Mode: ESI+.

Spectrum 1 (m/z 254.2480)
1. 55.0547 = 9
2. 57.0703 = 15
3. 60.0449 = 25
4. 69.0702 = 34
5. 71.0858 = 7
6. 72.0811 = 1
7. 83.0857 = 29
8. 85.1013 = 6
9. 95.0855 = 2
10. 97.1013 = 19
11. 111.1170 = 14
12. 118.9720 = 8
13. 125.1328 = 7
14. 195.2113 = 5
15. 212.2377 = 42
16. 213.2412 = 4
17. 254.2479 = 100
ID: C16H32NO+; most likely C16H31NO as [M+H]+. No structure assigned. Estimated probability 0.82. RT 7.3 min.
Annotated peaks: 55.0547 = C4H7+ | 57.0703 = C4H9+ | 60.0449 = C2H6NO+ | 69.0702 = C5H9+ | 71.0858 = C5H11+ | 83.0857 = C6H11+ | 85.1013 = C6H13+ | 97.1013 = C7H13+ | 111.1170 = C8H15+ | 125.1328 = C9H17+ | 195.2113 = C14H27+ (loss of C2H5NO) | 212.2377 = C14H30N+ (loss of C2H2O) | 254.2479 = C16H32NO+ (precursor)

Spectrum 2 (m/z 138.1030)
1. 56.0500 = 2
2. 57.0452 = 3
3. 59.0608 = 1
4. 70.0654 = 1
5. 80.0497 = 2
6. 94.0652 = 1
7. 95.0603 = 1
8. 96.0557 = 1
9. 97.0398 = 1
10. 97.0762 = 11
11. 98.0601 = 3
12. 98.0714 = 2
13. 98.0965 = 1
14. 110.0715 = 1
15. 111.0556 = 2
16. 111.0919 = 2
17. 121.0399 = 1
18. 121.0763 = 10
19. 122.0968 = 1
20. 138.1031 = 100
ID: The ion is C7H12N3+. Estimated probability 1.00. RT 7.3 min.
Annotated peaks: 56.0500 = C3H6N+ (loss of C4H6N2) | 57.0452 = C2H5N2+ (loss of C5H7N) | 59.0608 = C2H7N2+ (loss of C5H5N) | 70.0654 = C4H8N+ (loss of C3H4N2) | 80.0497 = C5H6N+ (loss of C2H6N2) | 94.0652 = C6H8N+ (loss of CH4N2) | 95.0603 = C5H7N2+ (loss of C2H5N) | 96.0557 = C4H6N3+ (loss of C3H6) | 97.0762 = C5H9N2+ (loss of C2H3N) | 98.0714 = C4H8N3+ (loss of C3H4) | 98.0965 = C6H12N+ (loss of CN2) | 110.0715 = C5H8N3+ (loss of C2H4) | 111.0919 = C6H11N2+ (loss of HCN) | 121.0763 = C7H9N2+ (loss of NH3) | 138.1031 = C7H12N3+ (precursor)

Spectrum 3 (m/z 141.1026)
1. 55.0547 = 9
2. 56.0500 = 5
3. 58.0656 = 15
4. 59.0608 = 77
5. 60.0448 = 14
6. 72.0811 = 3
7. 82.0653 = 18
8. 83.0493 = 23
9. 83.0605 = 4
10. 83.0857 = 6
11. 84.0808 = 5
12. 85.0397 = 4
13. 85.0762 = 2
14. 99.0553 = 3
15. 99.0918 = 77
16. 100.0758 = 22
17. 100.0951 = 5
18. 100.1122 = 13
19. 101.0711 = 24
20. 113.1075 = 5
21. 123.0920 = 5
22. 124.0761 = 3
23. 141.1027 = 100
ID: The ion is C7H13N2O+. Estimated probability 1.00. RT 7.3 min.
Annotated peaks: 55.0547 = C4H7+ (loss of C3H6N2O) | 56.0500 = C3H6N+ (loss of C4H7NO) | 58.0656 = C3H8N+ (loss of C4H5NO) | 59.0608 = C2H7N2+ (loss of C5H6O) | 60.0448 = C2H6NO+ (loss of C5H7N) | 82.0653 = C5H8N+ (loss of C2H5NO) | 83.0493 = C5H7O+ (loss of C2H6N2) | 83.0605 = C4H7N2+ (loss of C3H6O) | 83.0857 = C6H11+ (loss of CH2N2O) | 84.0808 = C5H10N+ (loss of C2H3NO) | 85.0397 = C3H5N2O+ (loss of C4H8) | 99.0918 = C5H11N2+ (loss of C2H2O) | 100.0758 = C5H10NO+ (loss of C2H3N) | 101.0711 = C4H9N2O+ (loss of C3H4) | 113.1075 = C6H13N2+ (loss of CO) | 123.0920 = C7H11N2+ (loss of H2O) | 141.1027 = C7H13N2O+ (precursor)

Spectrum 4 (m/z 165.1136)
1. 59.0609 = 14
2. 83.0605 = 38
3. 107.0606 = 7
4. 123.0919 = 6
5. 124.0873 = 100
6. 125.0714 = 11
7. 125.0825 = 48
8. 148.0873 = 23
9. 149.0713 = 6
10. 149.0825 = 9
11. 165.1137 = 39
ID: The ion is C8H13N4+. Estimated probability 1.00. RT 7.1 min.
Annotated peaks: 59.0609 = C2H7N2+ | 83.0605 = C4H7N2+ (loss of C4H6N2) | 107.0606 = C6H7N2+ (loss of C2H6N2) | 123.0919 = C7H11N2+ (loss of CH2N2) | 124.0873 = C6H10N3+ (loss of C2H3N) | 125.0825 = C5H9N4+ (loss of C3H4) | 148.0873 = C8H10N3+ (loss of NH3) | 149.0825 = C7H9N4+ (loss of CH4) | 165.1137 = C8H13N4+ (precursor)

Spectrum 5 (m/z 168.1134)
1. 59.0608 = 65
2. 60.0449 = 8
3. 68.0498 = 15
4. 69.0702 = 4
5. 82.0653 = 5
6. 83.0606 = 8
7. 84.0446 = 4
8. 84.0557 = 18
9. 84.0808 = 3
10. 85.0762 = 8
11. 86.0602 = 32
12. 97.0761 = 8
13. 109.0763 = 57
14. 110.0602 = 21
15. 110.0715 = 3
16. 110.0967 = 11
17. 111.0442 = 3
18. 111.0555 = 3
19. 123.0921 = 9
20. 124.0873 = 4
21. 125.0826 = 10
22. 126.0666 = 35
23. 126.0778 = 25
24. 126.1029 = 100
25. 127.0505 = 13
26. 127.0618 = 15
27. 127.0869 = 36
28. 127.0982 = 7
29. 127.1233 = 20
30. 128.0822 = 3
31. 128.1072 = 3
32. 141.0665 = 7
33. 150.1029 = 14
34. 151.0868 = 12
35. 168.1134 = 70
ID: Ion formula probably C8H14N3O+. Estimated probability 0.85. RT 7.2 min.
Annotated peaks: 59.0608 = C2H7N2+ | 60.0449 = C2H6NO+ | 68.0498 = C4H6N+ | 69.0702 = C5H9+ (loss of C3H5N3O) | 82.0653 = C5H8N+ (loss of C3H6N2O) | 83.0606 = C4H7N2+ (loss of C4H7NO) | 84.0446 = C4H6NO+ (loss of C4H8N2) | 84.0557 = C3H6N3+ (loss of C5H8O) | 85.0762 = C4H9N2+ (loss of C4H5NO) | 86.0602 = C4H8NO+ (loss of C4H6N2) | 97.0761 = C5H9N2+ (loss of C3H5NO) | 109.0763 = C6H9N2+ (loss of C2H5NO) | 110.0602 = C6H8NO+ (loss of C2H6N2) | 110.0967 = C7H12N+ (loss of CH2N2O) | 123.0921 = C7H11N2+ (loss of CH3NO) | 126.0666 = C5H8N3O+ (loss of C3H6) | 126.1029 = C6H12N3+ (loss of C2H2O) | 127.0869 = C6H11N2O+ (loss of C2H3N) | 150.1029 = C8H12N3+ (loss of H2O) | 151.0868 = C8H11N2O+ (loss of NH3) | 168.1134 = C8H14N3O+ (precursor)

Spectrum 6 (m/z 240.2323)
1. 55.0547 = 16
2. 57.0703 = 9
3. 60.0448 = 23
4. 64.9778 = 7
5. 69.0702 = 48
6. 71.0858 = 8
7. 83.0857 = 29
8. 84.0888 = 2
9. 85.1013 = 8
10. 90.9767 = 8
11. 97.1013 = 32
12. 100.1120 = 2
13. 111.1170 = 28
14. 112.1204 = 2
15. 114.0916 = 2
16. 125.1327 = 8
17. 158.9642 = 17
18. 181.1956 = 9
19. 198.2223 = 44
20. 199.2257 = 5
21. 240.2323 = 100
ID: The ion is C15H30NO+. Estimated probability 1.00. RT 7.2 min.
Annotated peaks: 55.0547 = C4H7+ | 57.0703 = C4H9+ | 60.0448 = C2H6NO+ | 69.0702 = C5H9+ | 71.0858 = C5H11+ | 83.0857 = C6H11+ | 85.1013 = C6H13+ | 97.1013 = C7H13+ | 100.1120 = C6H14N+ | 111.1170 = C8H15+ | 125.1327 = C9H17+ | 181.1956 = C13H25+ (loss of C2H5NO) | 198.2223 = C13H28N+ (loss of C2H2O) | 240.2323 = C15H30NO+ (precursor)

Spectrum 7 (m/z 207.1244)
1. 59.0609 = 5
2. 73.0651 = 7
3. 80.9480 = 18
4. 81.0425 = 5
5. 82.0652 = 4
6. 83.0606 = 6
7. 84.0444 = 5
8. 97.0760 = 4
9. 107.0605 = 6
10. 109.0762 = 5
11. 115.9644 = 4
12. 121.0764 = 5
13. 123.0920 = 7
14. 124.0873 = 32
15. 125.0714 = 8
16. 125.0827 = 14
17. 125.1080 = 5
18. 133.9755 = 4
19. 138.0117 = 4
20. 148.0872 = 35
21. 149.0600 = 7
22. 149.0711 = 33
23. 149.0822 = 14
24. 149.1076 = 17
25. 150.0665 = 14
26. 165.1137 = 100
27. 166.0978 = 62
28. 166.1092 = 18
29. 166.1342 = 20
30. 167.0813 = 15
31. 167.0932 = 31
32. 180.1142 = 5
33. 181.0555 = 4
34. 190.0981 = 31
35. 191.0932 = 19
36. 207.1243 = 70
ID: Ion formula probably C10H15N4O+. Estimated probability 0.70. RT 7.3 min.
Annotated peaks: 59.0609 = C2H7N2+ | 73.0651 = C4H9O+ | 83.0606 = C4H7N2+ | 84.0444 = C4H6NO+ | 107.0605 = C6H7N2+ | 109.0762 = C6H9N2+ (loss of C4H6N2O) | 121.0764 = C7H9N2+ (loss of C3H6N2O) | 123.0920 = C7H11N2+ (loss of C3H4N2O) | 124.0873 = C6H10N3+ (loss of C4H5NO) | 125.0714 = C6H9N2O+ (loss of C4H6N2) | 125.0827 = C5H9N4+ (loss of C5H6O) | 125.1080 = C7H13N2+ (loss of C3H2N2O) | 148.0872 = C8H10N3+ (loss of C2H5NO) | 149.0711 = C8H9N2O+ (loss of C2H6N2) | 149.0822 = C7H9N4+ (loss of C3H6O) | 149.1076 = C9H13N2+ (loss of CH2N2O) | 150.0665 = C7H8N3O+ (loss of C3H7N) | 165.1137 = C8H13N4+ (loss of C2H2O) | 166.0978 = C8H12N3O+ (loss of C2H3N) | 167.0932 = C7H11N4O+ (loss of C3H4) | 180.1142 = C9H14N3O+ (loss of HCN) | 190.0981 = C10H12N3O+ (loss of NH3) | 191.0932 = C9H11N4O+ (loss of CH4) | 207.1243 = C10H15N4O+ (precursor)

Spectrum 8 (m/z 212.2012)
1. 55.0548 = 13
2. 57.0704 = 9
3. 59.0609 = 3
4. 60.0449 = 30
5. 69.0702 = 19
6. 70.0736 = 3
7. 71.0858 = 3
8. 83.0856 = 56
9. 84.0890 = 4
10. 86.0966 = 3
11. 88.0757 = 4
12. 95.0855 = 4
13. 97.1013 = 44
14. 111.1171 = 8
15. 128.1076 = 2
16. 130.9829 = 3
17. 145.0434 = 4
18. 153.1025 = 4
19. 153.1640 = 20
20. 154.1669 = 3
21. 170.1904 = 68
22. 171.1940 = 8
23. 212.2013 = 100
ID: The ion is C13H26NO+. Estimated probability 1.00. RT 7.1 min.
Annotated peaks: 55.0548 = C4H7+ | 57.0704 = C4H9+ | 60.0449 = C2H6NO+ | 69.0702 = C5H9+ | 71.0858 = C5H11+ | 83.0856 = C6H11+ | 86.0966 = C5H12N+ | 88.0757 = C4H10NO+ | 95.0855 = C7H11+ | 97.1013 = C7H13+ | 111.1171 = C8H15+ | 153.1640 = C11H21+ (loss of C2H5NO) | 170.1904 = C11H24N+ (loss of C2H2O) | 212.2013 = C13H26NO+ (precursor)

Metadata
Organism or sample type: Mus musculus
Instrument: Q Exactive
Time: 10 weeks
Material: blood plasma
Title: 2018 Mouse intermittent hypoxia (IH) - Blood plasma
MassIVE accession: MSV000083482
